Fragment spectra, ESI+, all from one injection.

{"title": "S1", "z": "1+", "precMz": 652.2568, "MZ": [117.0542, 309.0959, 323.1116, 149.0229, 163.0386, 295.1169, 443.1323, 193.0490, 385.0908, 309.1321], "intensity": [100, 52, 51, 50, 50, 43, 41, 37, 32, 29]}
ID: Ion C31H42NO14+, likely [M+NH4]+ of C31H38O14; structure open. tR 15.8 min.
Annotated peaks: 117.0542 C5H9O3+; 149.0229 C8H5O3+; 163.0386 C9H7O3+; 193.0490 C10H9O4+; 295.1169 C15H19O6+; 309.0959 C15H17O7+; 309.1321 C16H21O6+; 323.1116 C16H19O7+; 385.0908 C20H17O8+; 443.1323 C23H23O9+

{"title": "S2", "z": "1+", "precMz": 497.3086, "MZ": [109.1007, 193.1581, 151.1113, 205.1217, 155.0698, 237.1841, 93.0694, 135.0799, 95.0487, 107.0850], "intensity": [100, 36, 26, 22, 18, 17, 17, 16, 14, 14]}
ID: Composition C27H45O8+; not identified further. tR 16.0 min.
Annotated peaks: 93.0694 C7H9+; 95.0487 C6H7O+; 107.0850 C8H11+; 109.1007 C8H13+; 135.0799 C9H11O+; 151.1113 C10H15O+; 155.0698 C8H11O3+; 193.1581 C13H21O+; 205.1217 C13H17O2+; 237.1841 C15H25O2+

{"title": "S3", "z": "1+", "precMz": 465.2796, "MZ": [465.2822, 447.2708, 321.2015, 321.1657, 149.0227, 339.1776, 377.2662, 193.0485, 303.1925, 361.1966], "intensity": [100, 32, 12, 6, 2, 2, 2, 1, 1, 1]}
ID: Ion C24H42NaO7+, likely [M+Na]+ of C24H42O7; structure open. tR 15.8 min.
Annotated peaks: 149.0227 C8H5O3+; 193.0485 C10H9O4+; 321.1657 C16H26NaO5+; 321.2015 C17H30NaO4+; 339.1776 C16H28NaO6+; 447.2708 C24H40NaO6+; 465.2822 precursor

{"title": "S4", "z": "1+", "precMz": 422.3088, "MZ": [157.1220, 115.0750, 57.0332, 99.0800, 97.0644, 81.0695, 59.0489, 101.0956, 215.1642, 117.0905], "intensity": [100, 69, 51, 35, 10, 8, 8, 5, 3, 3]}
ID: Ion C21H44NO7+, likely [M+NH4]+ of C21H40O7; structure open. tR 15.4 min.
Annotated peaks: 57.0332 C3H5O+; 59.0489 C3H7O+; 81.0695 C6H9+; 97.0644 C6H9O+; 99.0800 C6H11O+; 101.0956 C6H13O+; 115.0750 C6H11O2+; 157.1220 C9H17O2+

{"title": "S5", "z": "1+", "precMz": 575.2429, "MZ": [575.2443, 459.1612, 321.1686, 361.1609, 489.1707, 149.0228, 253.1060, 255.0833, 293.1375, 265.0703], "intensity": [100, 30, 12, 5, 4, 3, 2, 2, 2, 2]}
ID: Ion C28H40NaO11+, likely [M+Na]+ of C28H40O11; structure open. tR 16.5 min.
Annotated peaks: 149.0228 C8H5O3+; 253.1060 C13H17O5+; 255.0833 C10H16NaO6+; 265.0703 C13H13O6+; 293.1375 C16H21O5+; 321.1686 C18H25O5+; 361.1609 C18H26NaO6+; 459.1612 C22H28NaO9+; 489.1707 C23H30NaO10+; 575.2443 precursor

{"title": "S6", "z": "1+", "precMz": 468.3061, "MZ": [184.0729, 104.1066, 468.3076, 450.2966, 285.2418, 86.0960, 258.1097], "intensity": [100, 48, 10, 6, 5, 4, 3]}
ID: [M+H]+ of LPC 14:0, C22H46NO7P (rule-based lipid annotation). Branching and the place of the chain on the backbone are not determined. tR 16.3 min.
Annotated peaks: 104.1066 C5H14NO+; 184.0729 C5H15NO4P+; 285.2418 C17H33O3+; 450.2966 C22H45NO6P+; 468.3076 precursor

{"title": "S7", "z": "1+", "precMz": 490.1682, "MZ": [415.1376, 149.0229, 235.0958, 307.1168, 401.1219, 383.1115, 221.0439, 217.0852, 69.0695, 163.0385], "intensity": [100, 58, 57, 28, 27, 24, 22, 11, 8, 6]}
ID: Ion formula probably C24H28NO10+. tR 16.8 min.
Candidates for C24H24O10 [M+NH4]+, with the chance of each: 10% O=C1OCCOCCOC(=O)c2ccc(cc2)C(=O)OCCOCCOC(=O)c2ccc1cc2; 90% not listed
Annotated peaks: 69.0695 C5H9+; 149.0229 C8H5O3+; 163.0385 C9H7O3+; 217.0852 C13H13O3+; 221.0439 C11H9O5+; 235.0958 C13H15O4+; 307.1168 C16H19O6+; 383.1115 C21H19O7+; 401.1219 C21H21O8+; 415.1376 C22H23O8+

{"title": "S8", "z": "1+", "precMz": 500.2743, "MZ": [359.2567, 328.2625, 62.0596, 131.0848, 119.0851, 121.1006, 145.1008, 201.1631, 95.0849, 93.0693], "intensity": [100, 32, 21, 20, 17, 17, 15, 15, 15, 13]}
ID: LPE 20:5, C25H42NO7P, [M+H]+; lysophosphatidylethanolamine by its class-specific fragments. tR 16.7 min.
Annotated peaks: 62.0596 C2H8NO+; 93.0693 C7H9+; 95.0849 C7H11+; 119.0851 C9H11+; 121.1006 C9H13+; 131.0848 C10H11+; 145.1008 C11H13+; 201.1631 C15H21+; 328.2625 C22H34NO+; 359.2567 C23H35O3+

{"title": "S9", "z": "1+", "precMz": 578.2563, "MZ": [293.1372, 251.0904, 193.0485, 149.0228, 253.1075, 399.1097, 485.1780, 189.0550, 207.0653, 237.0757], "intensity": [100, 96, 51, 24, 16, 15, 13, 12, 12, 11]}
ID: Ion C29H40NO11+, likely [M+NH4]+ of C29H36O11; structure open. tR 16.2 min.
Annotated peaks: 149.0228 C8H5O3+; 193.0485 C10H9O4+; 207.0653 C11H11O4+; 237.0757 C12H13O5+; 251.0904 C13H15O5+; 293.1372 C16H21O5+; 485.1780 C26H29O9+

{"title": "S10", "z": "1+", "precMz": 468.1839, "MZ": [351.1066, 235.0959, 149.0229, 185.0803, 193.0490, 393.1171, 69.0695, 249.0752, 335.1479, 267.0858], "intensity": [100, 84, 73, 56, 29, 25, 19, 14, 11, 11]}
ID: Ion C22H30NO10+, likely [M+NH4]+ of C22H26O10; structure open. Class: Carboxylic acids and derivatives. tR 14.9 min.
Annotated peaks: 69.0695 C5H9+; 149.0229 C8H5O3+; 185.0803 C9H13O4+; 193.0490 C10H9O4+; 235.0959 C13H15O4+; 249.0752 C13H13O5+; 267.0858 C13H15O6+; 335.1479 C18H23O6+; 351.1066 C17H19O8+; 393.1171 C19H21O9+

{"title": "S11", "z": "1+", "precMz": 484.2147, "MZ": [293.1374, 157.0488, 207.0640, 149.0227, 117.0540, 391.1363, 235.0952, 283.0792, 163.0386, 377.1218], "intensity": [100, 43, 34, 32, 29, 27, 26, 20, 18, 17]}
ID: Ion C23H34NO10+, likely [M+NH4]+ of C23H30O10; structure open. tR 14.6 min.
Annotated peaks: 117.0540 C5H9O3+; 149.0227 C8H5O3+; 157.0488 C7H9O4+; 163.0386 C9H7O3+; 207.0640 C11H11O4+; 235.0952 C13H15O4+; 293.1374 C16H21O5+; 391.1363 C20H23O8+

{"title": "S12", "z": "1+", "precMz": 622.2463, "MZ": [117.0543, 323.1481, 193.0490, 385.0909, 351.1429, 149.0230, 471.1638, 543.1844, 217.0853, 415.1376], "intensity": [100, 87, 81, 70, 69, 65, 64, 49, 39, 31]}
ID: Ion C30H40NO13+, likely [M+NH4]+ of C30H36O13; structure open. Class: Carboxylic acids and derivatives. tR 16.6 min.
Annotated peaks: 117.0543 C5H9O3+; 149.0230 C8H5O3+; 193.0490 C10H9O4+; 217.0853 C13H13O3+; 323.1481 C17H23O6+; 351.1429 C18H23O7+; 385.0909 C20H17O8+; 415.1376 C22H23O8+; 471.1638 C25H27O9+; 543.1844 C28H31O11+

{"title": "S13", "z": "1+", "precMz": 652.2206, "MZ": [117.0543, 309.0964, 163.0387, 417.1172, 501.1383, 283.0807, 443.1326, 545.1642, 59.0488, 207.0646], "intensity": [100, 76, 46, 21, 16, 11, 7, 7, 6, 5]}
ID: Ion C30H38NO15+, likely [M+NH4]+ of C30H34O15; structure open. Class: Carboxylic acids and derivatives. tR 16.0 min.
Annotated peaks: 59.0488 C3H7O+; 117.0543 C5H9O3+; 163.0387 C9H7O3+; 207.0646 C11H11O4+; 283.0807 C13H15O7+; 309.0964 C15H17O7+; 417.1172 C21H21O9+; 443.1326 C23H23O9+; 501.1383 C25H25O11+; 545.1642 C27H29O12+

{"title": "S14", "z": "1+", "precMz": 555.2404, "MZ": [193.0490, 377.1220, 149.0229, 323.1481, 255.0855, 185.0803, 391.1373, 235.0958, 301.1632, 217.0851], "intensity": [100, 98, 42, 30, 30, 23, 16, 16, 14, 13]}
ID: Ion formula probably C27H39O12+. tR 14.7 min.
Annotated peaks: 149.0229 C8H5O3+; 185.0803 C9H13O4+; 193.0490 C10H9O4+; 217.0851 C13H13O3+; 235.0958 C13H15O4+; 255.0855 C12H15O6+; 301.1632 C15H25O6+; 323.1481 C17H23O6+; 377.1220 C19H21O8+; 391.1373 C20H23O8+

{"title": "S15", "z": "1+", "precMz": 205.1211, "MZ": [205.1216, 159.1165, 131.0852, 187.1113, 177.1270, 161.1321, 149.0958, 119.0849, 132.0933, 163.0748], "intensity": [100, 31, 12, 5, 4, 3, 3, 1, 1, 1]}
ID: Composition C13H17O2+; not identified further. tR 15.0 min.
Annotated peaks: 119.0849 C9H11+; 131.0852 C10H11+; 149.0958 C10H13O+; 159.1165 C12H15+; 161.1321 C12H17+; 177.1270 C12H17O+; 187.1113 C13H15O+; 205.1216 precursor

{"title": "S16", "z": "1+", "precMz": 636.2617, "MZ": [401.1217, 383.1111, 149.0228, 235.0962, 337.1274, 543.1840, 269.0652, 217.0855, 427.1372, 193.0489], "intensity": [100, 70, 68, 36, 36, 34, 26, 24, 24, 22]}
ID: Ion C31H42NO13+, likely [M+NH4]+ of C31H38O13; structure open. tR 16.5 min.
Annotated peaks: 149.0228 C8H5O3+; 193.0489 C10H9O4+; 217.0855 C13H13O3+; 235.0962 C13H15O4+; 269.0652 C12H13O7+; 337.1274 C17H21O7+; 383.1111 C21H19O7+; 401.1217 C21H21O8+; 427.1372 C23H23O8+; 543.1840 C28H31O11+

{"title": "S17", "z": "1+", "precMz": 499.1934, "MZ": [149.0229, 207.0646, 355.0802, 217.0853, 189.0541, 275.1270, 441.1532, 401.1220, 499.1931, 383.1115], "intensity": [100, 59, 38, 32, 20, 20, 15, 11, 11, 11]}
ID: Ion formula probably C27H31O9+. tR 16.2 min.
Annotated peaks: 149.0229 C8H5O3+; 189.0541 C11H9O3+; 207.0646 C11H11O4+; 217.0853 C13H13O3+; 275.1270 C16H19O4+; 355.0802 C19H15O7+; 383.1115 C21H19O7+; 401.1220 C21H21O8+; 441.1532 C24H25O8+; 499.1931 precursor

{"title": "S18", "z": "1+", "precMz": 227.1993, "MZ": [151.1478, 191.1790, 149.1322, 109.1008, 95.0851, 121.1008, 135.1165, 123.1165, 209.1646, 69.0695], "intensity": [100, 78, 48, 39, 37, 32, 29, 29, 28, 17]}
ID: Composition C14H27O2+; not identified further. tR 15.6 min.
Annotated peaks: 69.0695 C5H9+; 95.0851 C7H11+; 109.1008 C8H13+; 121.1008 C9H13+; 123.1165 C9H15+; 149.1322 C11H17+; 151.1478 C11H19+; 191.1790 C14H23+

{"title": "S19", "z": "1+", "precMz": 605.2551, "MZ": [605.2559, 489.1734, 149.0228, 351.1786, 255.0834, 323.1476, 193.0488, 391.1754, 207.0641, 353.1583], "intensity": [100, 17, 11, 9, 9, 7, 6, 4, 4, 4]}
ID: Not annotated. tR 15.6 min.

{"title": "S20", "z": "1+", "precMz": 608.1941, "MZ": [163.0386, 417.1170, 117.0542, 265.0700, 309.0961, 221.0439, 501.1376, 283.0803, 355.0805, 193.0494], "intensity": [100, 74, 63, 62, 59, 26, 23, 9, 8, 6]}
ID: Ion formula probably C28H34NO14+. tR 16.2 min.
Annotated peaks: 117.0542 C5H9O3+; 163.0386 C9H7O3+; 193.0494 C10H9O4+; 221.0439 C11H9O5+; 265.0700 C13H13O6+; 283.0803 C13H15O7+; 309.0961 C15H17O7+; 355.0805 C19H15O7+; 417.1170 C21H21O9+; 501.1376 C25H25O11+

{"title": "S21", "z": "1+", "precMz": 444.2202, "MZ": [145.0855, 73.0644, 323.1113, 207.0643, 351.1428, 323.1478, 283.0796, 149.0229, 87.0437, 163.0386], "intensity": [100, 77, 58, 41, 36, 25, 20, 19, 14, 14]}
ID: Ion C21H34NO9+, likely [M+NH4]+ of C21H30O9; structure open. Class: Benzene and substituted derivatives. tR 14.5 min.
Annotated peaks: 73.0644 C4H9O+; 87.0437 C4H7O2+; 145.0855 C7H13O3+; 149.0229 C8H5O3+; 163.0386 C9H7O3+; 207.0643 C11H11O4+; 283.0796 C13H15O7+; 323.1478 C17H23O6+; 351.1428 C18H23O7+

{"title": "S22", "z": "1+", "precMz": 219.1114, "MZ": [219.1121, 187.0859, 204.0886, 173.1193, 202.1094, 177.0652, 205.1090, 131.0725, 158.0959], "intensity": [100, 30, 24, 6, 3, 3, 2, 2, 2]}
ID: Ion C12H15N2O2+, likely [M+H]+ of C12H14N2O2; structure open. tR 15.8 min.
Candidates for C12H14N2O2 [M+H]+, with the chance of each: 31% 2,2,4-trimethyl-6-nitro-1H-quinoline, CC1=CC(C)(C)Nc2ccc([N+](=O)[O-])cc21; 21% 2,2,4-trimethyl-7-nitro-1H-quinoline, CC1=CC(C)(C)Nc2cc([N+](=O)[O-])ccc21; 6% 1,3,3-trimethyl-2-methylidene-5-nitroindole, C=C1N(C)c2ccc([N+](=O)[O-])cc2C1(C)C; 42% not listed
Annotated peaks: 158.0959 C11H12N+; 177.0652 C9H9N2O2+; 187.0859 C11H11N2O+; 204.0886 C11H12N2O2+•; 219.1121 precursor

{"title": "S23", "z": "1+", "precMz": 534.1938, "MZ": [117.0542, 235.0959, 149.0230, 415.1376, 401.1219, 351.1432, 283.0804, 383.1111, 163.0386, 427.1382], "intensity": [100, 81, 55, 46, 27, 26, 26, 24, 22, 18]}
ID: Ion C26H32NO11+, likely [M+NH4]+ of C26H28O11; structure open. tR 16.5 min.
Annotated peaks: 117.0542 C5H9O3+; 149.0230 C8H5O3+; 163.0386 C9H7O3+; 235.0959 C13H15O4+; 283.0804 C13H15O7+; 351.1432 C18H23O7+; 383.1111 C21H19O7+; 401.1219 C21H21O8+; 415.1376 C22H23O8+; 427.1382 C23H23O8+

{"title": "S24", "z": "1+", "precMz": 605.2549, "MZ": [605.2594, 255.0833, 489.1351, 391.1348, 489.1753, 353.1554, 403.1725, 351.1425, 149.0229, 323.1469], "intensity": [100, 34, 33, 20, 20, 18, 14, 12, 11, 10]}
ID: No annotation. tR 16.0 min.

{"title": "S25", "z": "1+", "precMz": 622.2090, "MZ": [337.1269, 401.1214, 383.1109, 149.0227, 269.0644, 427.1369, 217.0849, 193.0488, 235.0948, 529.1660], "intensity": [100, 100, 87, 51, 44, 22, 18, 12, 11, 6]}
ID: Ion C29H36NO14+, likely [M+NH4]+ of C29H32O14; structure open. tR 14.7 min.
Annotated peaks: 149.0227 C8H5O3+; 193.0488 C10H9O4+; 217.0849 C13H13O3+; 235.0948 C13H15O4+; 269.0644 C12H13O7+; 337.1269 C17H21O7+; 383.1109 C21H19O7+; 401.1214 C21H21O8+; 427.1369 C23H23O8+

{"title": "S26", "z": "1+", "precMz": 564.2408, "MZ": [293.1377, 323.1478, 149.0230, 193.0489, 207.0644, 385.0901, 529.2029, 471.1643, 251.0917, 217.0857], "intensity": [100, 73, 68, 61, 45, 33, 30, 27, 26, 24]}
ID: Ion C28H38NO11+, likely [M+NH4]+ of C28H34O11; structure open. tR 15.2 min.
Annotated peaks: 149.0230 C8H5O3+; 193.0489 C10H9O4+; 207.0644 C11H11O4+; 217.0857 C13H13O3+; 293.1377 C16H21O5+; 323.1478 C17H23O6+; 471.1643 C25H27O9+

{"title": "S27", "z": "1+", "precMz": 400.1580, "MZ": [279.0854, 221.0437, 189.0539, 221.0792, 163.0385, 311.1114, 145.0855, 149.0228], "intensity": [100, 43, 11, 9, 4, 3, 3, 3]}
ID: Ion C18H26NO9+, likely [M+NH4]+ of C18H22O9; structure open. tR 14.5 min.
Annotated peaks: 189.0539 C11H9O3+; 221.0437 C11H9O5+; 221.0792 C12H13O4+; 279.0854 C14H15O6+

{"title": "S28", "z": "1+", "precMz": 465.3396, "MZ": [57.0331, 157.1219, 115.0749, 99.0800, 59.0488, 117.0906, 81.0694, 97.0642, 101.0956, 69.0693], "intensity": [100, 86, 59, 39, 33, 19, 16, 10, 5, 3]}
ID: Composition C24H49O8+; not identified further. Class: Organooxygen compounds. tR 16.5 min.
Annotated peaks: 57.0331 C3H5O+; 59.0488 C3H7O+; 81.0694 C6H9+; 97.0642 C6H9O+; 99.0800 C6H11O+; 101.0956 C6H13O+; 115.0749 C6H11O2+; 117.0906 C6H13O2+; 157.1219 C9H17O2+

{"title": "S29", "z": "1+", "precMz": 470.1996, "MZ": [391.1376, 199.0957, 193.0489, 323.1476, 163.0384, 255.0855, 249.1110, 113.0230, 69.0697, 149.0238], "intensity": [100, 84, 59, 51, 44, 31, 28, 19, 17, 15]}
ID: Ion C22H32NO10+, likely [M+NH4]+ of C22H28O10; structure open. tR 14.8 min.
Annotated peaks: 69.0697 C5H9+; 113.0230 C5H5O3+; 149.0238 C8H5O3+; 163.0384 C9H7O3+; 193.0489 C10H9O4+; 199.0957 C10H15O4+; 249.1110 C14H17O4+; 255.0855 C12H15O6+; 323.1476 C17H23O6+; 391.1376 C20H23O8+

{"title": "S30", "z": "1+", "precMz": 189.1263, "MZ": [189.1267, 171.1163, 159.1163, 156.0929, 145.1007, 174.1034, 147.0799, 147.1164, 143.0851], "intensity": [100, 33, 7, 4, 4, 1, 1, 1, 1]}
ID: Composition C13H17O+; not identified further. tR 15.7 min.
Annotated peaks: 145.1007 C11H13+; 156.0929 C12H12+•; 159.1163 C12H15+; 171.1163 C13H15+; 189.1267 precursor

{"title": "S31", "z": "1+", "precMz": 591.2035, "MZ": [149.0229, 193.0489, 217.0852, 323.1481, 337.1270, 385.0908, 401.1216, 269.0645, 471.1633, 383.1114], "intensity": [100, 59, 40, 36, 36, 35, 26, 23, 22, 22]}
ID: Composition C29H35O13+; not identified further. tR 14.6 min.
Annotated peaks: 149.0229 C8H5O3+; 193.0489 C10H9O4+; 217.0852 C13H13O3+; 269.0645 C12H13O7+; 323.1481 C17H23O6+; 337.1270 C17H21O7+; 383.1114 C21H19O7+; 385.0908 C20H17O8+; 401.1216 C21H21O8+; 471.1633 C25H27O9+

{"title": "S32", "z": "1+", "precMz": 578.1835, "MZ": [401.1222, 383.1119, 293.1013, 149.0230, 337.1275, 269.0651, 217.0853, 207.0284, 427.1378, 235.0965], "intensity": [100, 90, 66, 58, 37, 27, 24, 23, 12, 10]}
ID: Ion C27H32NO13+, likely [M+NH4]+ of C27H28O13; structure open. tR 14.8 min.
Annotated peaks: 149.0230 C8H5O3+; 207.0284 C10H7O5+; 217.0853 C13H13O3+; 235.0965 C13H15O4+; 269.0651 C12H13O7+; 293.1013 C15H17O6+; 337.1275 C17H21O7+; 383.1119 C21H19O7+; 401.1222 C21H21O8+; 427.1378 C23H23O8+

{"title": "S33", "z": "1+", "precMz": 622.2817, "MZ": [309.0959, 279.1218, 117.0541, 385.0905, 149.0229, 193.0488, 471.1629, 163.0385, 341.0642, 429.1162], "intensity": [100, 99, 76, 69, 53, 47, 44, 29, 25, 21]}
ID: Ion C31H44NO12+, likely [M+NH4]+ of C31H40O12; structure open. tR 16.3 min.
Annotated peaks: 117.0541 C5H9O3+; 149.0229 C8H5O3+; 163.0385 C9H7O3+; 193.0488 C10H9O4+; 279.1218 C15H19O5+; 309.0959 C15H17O7+; 341.0642 C18H13O7+

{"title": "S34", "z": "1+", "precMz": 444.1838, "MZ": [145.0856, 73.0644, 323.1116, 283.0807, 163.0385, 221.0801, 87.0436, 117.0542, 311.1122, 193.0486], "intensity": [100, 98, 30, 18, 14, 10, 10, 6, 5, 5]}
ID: Ion C20H30NO10+, likely [M+NH4]+ of C20H26O10; structure open. tR 14.7 min.
Annotated peaks: 73.0644 C4H9O+; 87.0436 C4H7O2+; 117.0542 C5H9O3+; 145.0856 C7H13O3+; 163.0385 C9H7O3+; 193.0486 C10H9O4+; 221.0801 C12H13O4+; 283.0807 C13H15O7+; 311.1122 C15H19O7+; 323.1116 C16H19O7+

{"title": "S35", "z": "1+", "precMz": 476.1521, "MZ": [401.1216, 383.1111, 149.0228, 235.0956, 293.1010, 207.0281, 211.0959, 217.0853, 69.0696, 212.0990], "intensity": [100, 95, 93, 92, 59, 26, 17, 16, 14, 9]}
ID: Ion formula probably C23H26NO10+. tR 14.5 min.
Annotated peaks: 69.0696 C5H9+; 149.0228 C8H5O3+; 207.0281 C10H7O5+; 211.0959 C11H15O4+; 217.0853 C13H13O3+; 235.0956 C13H15O4+; 293.1010 C15H17O6+; 383.1111 C21H19O7+; 401.1216 C21H21O8+

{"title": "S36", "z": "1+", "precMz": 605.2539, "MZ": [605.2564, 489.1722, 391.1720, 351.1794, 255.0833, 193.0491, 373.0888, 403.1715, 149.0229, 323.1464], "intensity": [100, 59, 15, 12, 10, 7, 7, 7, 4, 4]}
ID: Ion C29H42NaO12+, likely [M+Na]+ of C29H42O12; structure open. tR 15.8 min.
Annotated peaks: 149.0229 C8H5O3+; 193.0491 C10H9O4+; 255.0833 C10H16NaO6+; 323.1464 C15H24NaO6+; 351.1794 C19H27O6+; 373.0888 C17H18NaO8+; 391.1720 C19H28NaO7+; 403.1715 C20H28NaO7+; 489.1722 C23H30NaO10+; 605.2564 precursor

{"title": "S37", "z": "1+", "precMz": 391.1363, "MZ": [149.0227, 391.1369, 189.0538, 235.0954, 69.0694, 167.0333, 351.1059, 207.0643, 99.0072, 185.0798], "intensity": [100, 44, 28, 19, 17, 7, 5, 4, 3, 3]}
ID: Composition C20H23O8+; not identified further. tR 14.4 min.
Annotated peaks: 69.0694 C5H9+; 149.0227 C8H5O3+; 167.0333 C8H7O4+; 189.0538 C11H9O3+; 207.0643 C11H11O4+; 235.0954 C13H15O4+; 351.1059 C17H19O8+; 391.1369 precursor

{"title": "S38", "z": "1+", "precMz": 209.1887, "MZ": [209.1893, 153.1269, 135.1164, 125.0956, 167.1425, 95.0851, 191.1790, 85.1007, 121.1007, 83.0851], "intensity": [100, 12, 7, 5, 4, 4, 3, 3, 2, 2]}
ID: Composition C14H25O+; not identified further. Class: Organooxygen compounds. tR 15.0 min.
Candidates for C14H26O2 [M+H-H2O]+, with the chance of each: 20% 2,4,7,9-Tetramethyl-5-decyne-4,7-diol, CC(C)CC(C)(O)C#CC(C)(O)CC(C)C; 80% not listed
Annotated peaks: 83.0851 C6H11+; 85.1007 C6H13+; 95.0851 C7H11+; 121.1007 C9H13+; 125.0956 C8H13O+; 135.1164 C10H15+; 153.1269 C10H17O+; 167.1425 C11H19O+; 191.1790 C14H23+; 209.1893 precursor

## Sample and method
Source given for the study: environmental samples
Instrument: LTQ Orbitrap Elite
Study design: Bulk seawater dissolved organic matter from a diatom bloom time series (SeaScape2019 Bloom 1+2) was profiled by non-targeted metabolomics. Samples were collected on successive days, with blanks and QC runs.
Extract: solid phase extraction, PPL 200 mg
Material: bulk seawater dissolved organic matter
Study: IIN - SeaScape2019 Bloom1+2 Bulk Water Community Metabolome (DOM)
